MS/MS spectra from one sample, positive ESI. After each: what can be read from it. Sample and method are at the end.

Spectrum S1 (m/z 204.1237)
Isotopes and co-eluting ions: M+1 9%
85.029 100 C4H5O2+
204.124 74 precursor
145.050 23 C6H9O4+ (C3H9N lost)
60.081 21 C3H10N+
144.103 4 C7H14NO2+ (C2H4O2 lost)
Result: The ion is C9H18NO4+. Class: Carboxylic acids and derivatives. (p = 1.00). Eluted at 7.3 min. Collision energy 30.

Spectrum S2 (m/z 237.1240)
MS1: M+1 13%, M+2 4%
120.081 100 C8H10N+
237.124 6 precursor
213.923 3
Result: The ion is C12H17N2O3+. (p = 0.96). Eluted at 7.4 min. Collision energy 30.

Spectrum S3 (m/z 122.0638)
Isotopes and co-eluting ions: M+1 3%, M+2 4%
58.066 100 C3H8N+ (CH4OS lost)
122.060 33
94.065 5
61.011 5 C2H5S+ (C2H7NO lost)
79.021 4
76.036 3
Result: C4H12NOS+; most likely C4H11NOS as [M+H]+. No structure assigned. (p = 0.99). Eluted at 7.2 min. Collision energy 30.

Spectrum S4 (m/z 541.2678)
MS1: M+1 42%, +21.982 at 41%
120.081 100 C8H10N+
219.150 75 C13H19N2O+
277.119 75 C14H17N2O4+
247.145 37 C14H19N2O2+
72.081 32 C4H10N+
166.087 31 C9H12NO2+
231.114 21 C13H15N2O2+
295.131 16
376.186 8 C19H26N3O5+
229.155 7 C11H21N2O3+
405.307 5
70.065 4 C4H8N+
102.055 4 C4H8NO2+
84.986 4
453.091 4
50.984 4
Result: C28H37N4O7+; most likely C28H36N4O7 as [M+H]+. No structure assigned. (p = 0.99). Eluted at 7.3 min. Collision energy 30.
Possible structures for C28H36N4O7 [M+H]+ (probability): CC(C)C(NC(=O)C(N)Cc1ccccc1)C(=O)NC(CCC(=O)O)C(=O)NC(Cc1ccccc1)C(=O)O (in silico) 0.17 | not listed 0.83

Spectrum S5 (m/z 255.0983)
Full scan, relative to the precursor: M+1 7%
123.056 100 C6H7N2O+
133.050 4 C5H9O4+ (piece *C1OC(CO)C(O)C1O)
Result: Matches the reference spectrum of Nicotinamide riboside. Formula C11H15N2O5, ion [M]+, structure NC(=O)c1ccc[n+](C2OC(CO)C(O)C2O)c1. Class: Organooxygen compounds. Eluted at 7.6 min. Collision energy 30.

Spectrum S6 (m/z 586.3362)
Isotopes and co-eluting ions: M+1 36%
213.099 100 C8H13N4O3+
110.072 76 C5H8N3+
586.337 56 precursor
233.166 39 C14H21N2O+
86.097 37 C5H12N+
261.161 19 C15H21N2O2+
120.081 17 C8H10N+
326.182 16
251.151 12 C12H19N4O2+
511.302 8
223.156 7 C11H19N4O+
234.124 4
291.146 3
212.119 3
166.062 3
195.089 3
202.867 2
483.308 2
138.067 2
Result: C29H44N7O6+; most likely C29H43N7O6 as [M+H]+. No structure assigned. Class: Polypeptides. (p = 0.99). Eluted at 7.3 min. Collision energy 30.

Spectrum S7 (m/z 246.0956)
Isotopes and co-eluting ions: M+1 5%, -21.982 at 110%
246.095 100 precursor
228.084 4 C8H15NNaO5+ (H2O lost)
201.035 1
104.118 1
Result: The ion is C8H17NNaO6+. (p = 0.94). Eluted at 7.4 min. Collision energy 30.
Possible structures for C8H17NO6 [M+Na]+ (probability): N-(1,3,4,5,6-pentahydroxyhexan-2-yl)acetamide, CC(=O)NC(CO)C(O)C(O)C(O)CO 0.47 | CCNCC(O)C(O)C(O)C(O)C(=O)O (in silico) 0.06 | not listed 0.47

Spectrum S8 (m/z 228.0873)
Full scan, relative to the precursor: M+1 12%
96.045 100 C5H6NO+
133.050 4
Result: The ion is C10H14NO5+. (p = 0.99). Eluted at 7.2 min. Collision energy 30.
Possible structures for C10H13NO5 [M+H]+ (probability): O=c1ccn(C2OC(CO)C(O)C2O)cc1 0.30 | O=c1ccccn1C1OC(CO)C(O)C1O 0.20 | not listed 0.50

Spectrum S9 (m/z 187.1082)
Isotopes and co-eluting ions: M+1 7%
187.108 100 precursor
109.076 22 C6H9N2+ (C2H6O3 lost)
169.098 18 C8H13N2O2+ (H2O lost)
151.087 15 C8H11N2O+ (2 H2O lost)
95.061 6 C5H7N2+ (C3H8O3 lost)
139.087 6 C7H11N2O+ (CH4O2 lost)
123.092 5 C7H11N2+ (CH2O2 + H2O lost)
125.071 1 C6H9N2O+ (C2H6O2 lost)
119.975 1
179.233 1
87.959 1
Result: C8H15N2O3+; most likely C8H14N2O3 as [M+H]+. No structure assigned. Class: Azoles. (p = 0.92). Eluted at 7.6 min. Collision energy 30.

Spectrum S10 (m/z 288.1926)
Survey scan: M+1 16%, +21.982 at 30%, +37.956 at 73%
143.118 100 C7H15N2O+
86.097 26 C5H12N+
171.113 23 C8H15N2O2+
72.081 11 C4H10N+
75.055 11 C2H7N2O+
118.087 8 C5H12NO2+
Result: C13H26N3O4+; most likely C13H25N3O4 as [M+H]+. No structure assigned. (p = 0.99). Eluted at 7.2 min. Collision energy 30.
Possible structures for C13H25N3O4 [M+H]+ (probability): Gly-Ile-Val, CCC(C)C(NC(=O)CN)C(=O)NC(C(=O)O)C(C)C 0.23 | Gly-Leu-Val, CC(C)CC(NC(=O)CN)C(=O)NC(C(=O)O)C(C)C 0.07 | not listed 0.70

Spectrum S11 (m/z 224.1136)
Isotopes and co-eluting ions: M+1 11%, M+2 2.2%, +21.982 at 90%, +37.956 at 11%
206.103 100 C8H16NO5+ (H2O lost)
224.114 38 precursor
60.045 35 C2H6NO+
111.044 33 C6H7O2+
182.103 29 C6H16NO5+ (C2H2O lost)
188.092 28 C8H14NO4+ (2 H2O lost)
164.092 24 C6H14NO4+ (C2H4O2 lost)
129.055 20 C6H9O3+ (C2H9NO3 lost)
114.055 20 C5H8NO2+
146.082 20 C6H12NO3+ (C2H6O3 lost)
110.060 19 C6H8NO+
128.071 16 C6H10NO2+ (C2H8O4 lost)
170.082 11 C8H12NO3+ (3 H2O lost)
56.050 8 C3H6N+
83.049 7 C5H7O+
102.055 7 C4H8NO2+
69.034 6 C4H5O+
98.060 5 C5H8NO+
86.060 3
84.045 3
82.065 3
99.044 3
85.029 3
199.144 3
199.162 2
55.018 2
81.034 2
Result: C8H18NO6+; most likely C8H17NO6 as [M+H]+. No structure assigned. Class: Organooxygen compounds. (p = 1.00). Eluted at 7.4 min. Collision energy 30.
Possible structures for C8H17NO6 [M+H]+ (probability): N-(1,3,4,5,6-pentahydroxyhexan-2-yl)acetamide, CC(=O)NC(CO)C(O)C(O)C(O)CO 0.45 | N-[(2S,3R,4R,5R)-2,3,4,5,6-pentahydroxyhexyl]acetamide, CC(=O)NCC(O)C(O)C(O)C(O)CO 0.10 | CC(=O)NC(CO)C(O)C(CO)OCO 0.04 | not listed 0.41

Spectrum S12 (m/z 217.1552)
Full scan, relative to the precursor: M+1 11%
72.081 100 C4H10N+
144.000 10
142.996 7
217.155 6 precursor
161.026 6
160.023 4
118.087 4 C5H12NO2+ (C5H9NO lost)
55.055 4
96.053 3
95.049 3
171.149 2
Result: C10H21N2O3+; most likely C10H20N2O3 as [M+H]+. No structure assigned. Class: Carboxylic acids and derivatives. (p = 1.00). Eluted at 7.5 min. Collision energy 30.
Possible structures for C10H20N2O3 [M+H]+ (probability): Valylvaline, CC(C)C(N)C(=O)NC(C(=O)O)C(C)C 0.15 | not listed 0.85

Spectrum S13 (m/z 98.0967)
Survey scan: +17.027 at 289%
98.097 100 precursor
70.065 24 C4H8N+ (C2H4 lost)
55.055 5 C4H7+ (C2H5N lost)
56.050 2 C3H6N+ (C3H6 lost)
Result: The ion is C6H12N+. (p = 1.00). Eluted at 7.4 min. Collision energy 30.

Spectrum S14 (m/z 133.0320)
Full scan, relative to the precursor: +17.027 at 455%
87.027 100 C4H7S+ (CH2O2 lost)
61.011 57 C2H5S+ (C3H4O2 lost)
133.032 53 precursor
85.028 12 C4H5O2+ (CH4S lost)
58.995 4
75.027 3
105.037 3
77.006 3
85.011 3
125.047 3
57.034 3
Result: C5H9O2S+; most likely C5H8O2S as [M+H]+. No structure assigned. Class: Lactones. (p = 0.93). Eluted at 7.5 min. Collision energy 30.
Possible structures for C5H8O2S [M+H]+ (probability): 3-methylsulfanyloxolan-2-one, CSC1CCOC1=O 0.42 | not listed 0.58

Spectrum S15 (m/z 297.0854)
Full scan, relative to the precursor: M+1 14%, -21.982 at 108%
160.037 100 C7H7NNaO2+
116.047 26 C6H7NNa+
253.095 2
Result: The ion is C14H14N2NaO4+. Class: Pyridines and derivatives. (p = 0.99). Eluted at 7.5 min. Collision energy 30.

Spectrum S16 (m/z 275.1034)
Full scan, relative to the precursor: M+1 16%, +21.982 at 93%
138.055 100 C7H8NO2+
94.065 10 C6H8N+
152.071 3
Result: The ion is C14H15N2O4+. (p = 1.00). Eluted at 7.5 min. Collision energy 30.

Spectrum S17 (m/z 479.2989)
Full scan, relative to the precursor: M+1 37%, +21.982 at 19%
223.156 100 C11H19N4O+
251.151 90 C12H19N4O2+
346.225 81 C18H28N5O2+
110.072 72 C5H8N3+
364.235 46 C18H30N5O3+
479.301 29 precursor
178.135 27 C10H16N3+
138.067 12 C6H8N3O+
116.071 12 C5H10NO2+
86.097 11 C5H12N+
180.103 10 C10H14NO2+
206.129 3
223.131 3
328.213 3
301.205 3
229.155 2
227.177 2
Result: C23H39N6O5+; most likely C23H38N6O5 as [M+H]+. No structure assigned. Class: Polypeptides. (p = 1.00). Eluted at 7.4 min. Collision energy 30.
Possible structures for C23H38N6O5 [M+H]+ (probability): CC(C)CC(NC(=O)C(N)Cc1cnc[nH]1)C(=O)NC(CC(C)C)C(=O)N1CCCC1C(=O)O (in silico) 0.08 | CC(C)CC(N)C(=O)NC(Cc1cnc[nH]1)C(=O)NC(CC(C)C)C(=O)N1CCCC1C(=O)O (in silico) 0.05 | not listed 0.87

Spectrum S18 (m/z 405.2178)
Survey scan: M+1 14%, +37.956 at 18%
86.097 100 C5H12N+
203.140 57 C9H19N2O3+
203.085 56
175.090 43 C7H15N2OS+
127.087 43 C6H11N2O+
316.170 10 C14H26N3O3S+ (C3H7NO2 lost)
229.050 6
217.138 3
271.148 2
Result: C17H33N4O5S+; most likely C17H32N4O5S as [M+H]+. No structure assigned. Class: Polypeptides. (p = 0.99). Eluted at 7.2 min. Collision energy 30.

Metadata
Sample origin: Homo sapiens
Acquired on: Thermo Q Exactive Plus Orbitrap
Sample metadata: material: jejunum lumen supernatant; method: HILIC, positive mode; time: time point 8; factor: Time point 8
Title: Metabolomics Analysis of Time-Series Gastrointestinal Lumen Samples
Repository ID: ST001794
